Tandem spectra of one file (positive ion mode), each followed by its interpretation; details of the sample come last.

{"spectrum": "S1", "pepmass": 815.6975, "charge_state": "1+", "mz": [60.0815,71.0735,86.0968,98.9845,104.1073,124.9999,184.0733,185.0768,630.5528], "i": [5.4,3.0,28.4,2.9,2.2,20.7,100.0,1.9,1.2], "label": ["C3H10N+","","C5H12N+","","","C2H6O4P+","C5H15NO4P+","",""]}
Result: Level 3: SM 42:1;O2 | C47H95N2O6P | [M+H]+. tR 5.7 min.

{"spectrum": "S2", "pepmass": 794.6028, "charge_state": "1+", "mz": [60.0815,67.0549,71.0735,86.0969,98.9845,104.1073,124.9999,184.0733,374.3047,653.5480,794.5942], "i": [6.0,1.0,3.3,32.1,3.1,2.7,21.3,100.0,2.0,1.1,2.7], "label": ["C3H10N+","","","C5H12N+","","","C2H6O4P+","C5H15NO4P+","","",""]}
Result: Level 3: PC O-38:5 | C46H84NO7P | [M+H]+. tR 5.6 min.

{"spectrum": "S3", "pepmass": 836.6134, "charge_state": "1+", "mz": [60.0815,67.0548,69.0703,70.0656,71.0735,71.0861,79.0548,81.0704,83.0859,85.1013,86.0968,91.0546,93.0702,95.0860,98.9843,104.1073,105.0701,109.1012,124.9999,131.0857,133.1012,184.0733,185.0767,341.3034,416.3510,478.3293,651.5343,836.6101], "i": [5.3,5.2,1.8,2.0,3.9,2.7,4.1,3.9,1.5,1.9,34.4,5.4,2.9,5.0,4.3,1.6,2.4,1.7,21.2,1.8,1.5,100.0,2.4,2.3,1.9,1.6,21.9,4.9], "label": ["C3H10N+","C5H7+","","","","","C6H7+","","","","C5H12N+","C7H7+","","C7H11+","H4O4P+","","","","C2H6O4P+","","","C5H15NO4P+","","","","","","C48H87NO8P+ (precursor)"]}
Result: Lipid: PC 40:5 (C48H86NO8P, [M+H]+). tR 5.7 min.

{"spectrum": "S4", "pepmass": 772.5822, "charge_state": "1+", "mz": [60.0814,70.0656,71.0735,81.0702,84.0448,86.0968,95.0858,98.9845,104.1072,124.9999,126.0547,138.0549,144.0654,184.0732,185.0764,186.0760,204.0869,264.2676,631.5603,772.5837], "i": [6.4,1.5,3.4,1.4,1.4,30.1,1.2,3.1,2.4,21.8,1.9,1.2,1.8,100.0,1.3,1.6,2.4,2.7,2.0,2.1], "label": ["C3H10N+","","","","","C5H12N+","","","","C2H6O4P+","","","","C5H15NO4P+","","","","","","C43H83NO8P+ (precursor)"]}
Result: The ion is C43H83NO8P+. Class: Glycerophospholipids. tR 5.7 min.

{"spectrum": "S5", "pepmass": 872.7066, "charge_state": "1+", "mz": [71.0736,86.0969,95.0856,98.9845,104.1073,124.9999,184.0733,185.0769,872.7100], "i": [3.3,30.8,1.1,3.6,1.6,19.1,100.0,2.1,4.0], "label": ["","C5H12N+","","","","C2H6O4P+","C5H15NO4P+","","C50H99NO8P+ (precursor)"]}
Result: phosphatidylcholine; PC 42:1; C50H98NO8P; [M+H]+. tR 5.6 min.

{"spectrum": "S6", "pepmass": 786.5981, "charge_state": "1+", "mz": [60.0814,71.0735,86.0968,98.9844,104.1073,124.9999,184.0733,786.5998], "i": [5.8,3.3,29.3,3.1,1.9,20.7,100.0,2.4], "label": ["C3H10N+","","C5H12N+","","","C2H6O4P+","C5H15NO4P+","C44H85NO8P+ (precursor)"]}
Result: PC 36:2, C44H84NO8P, [M+H]+; phosphatidylcholine by its class-specific fragments. tR 5.7 min.

{"spectrum": "S7", "pepmass": 810.5984, "charge_state": "1+", "mz": [60.0815,71.0735,86.0969,98.9845,104.1073,124.9999,184.0733,810.5975], "i": [5.8,3.7,31.0,3.7,2.0,20.3,100.0,2.3], "label": ["C3H10N+","","C5H12N+","","","C2H6O4P+","C5H15NO4P+","C46H85NO8P+ (precursor)"]}
Result: Fragments are those of a phosphatidylcholine. Mass fits PC 38:4, C46H84NO8P, as [M+H]+. tR 5.7 min.

{"spectrum": "S8", "pepmass": 760.5820, "charge_state": "1+", "mz": [60.0815,71.0735,86.0969,98.9845,104.1073,124.9999,184.0733,185.0766,760.5811], "i": [6.5,3.7,31.5,3.4,2.1,21.8,100.0,1.5,2.4], "label": ["C3H10N+","","C5H12N+","","","C2H6O4P+","C5H15NO4P+","","C42H83NO8P+ (precursor)"]}
Result: Lipid: PC 34:1 (C42H82NO8P, [M+H]+). tR 5.6 min.

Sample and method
MS platform: Q Exactive Plus
Run type: pooled QC
Method: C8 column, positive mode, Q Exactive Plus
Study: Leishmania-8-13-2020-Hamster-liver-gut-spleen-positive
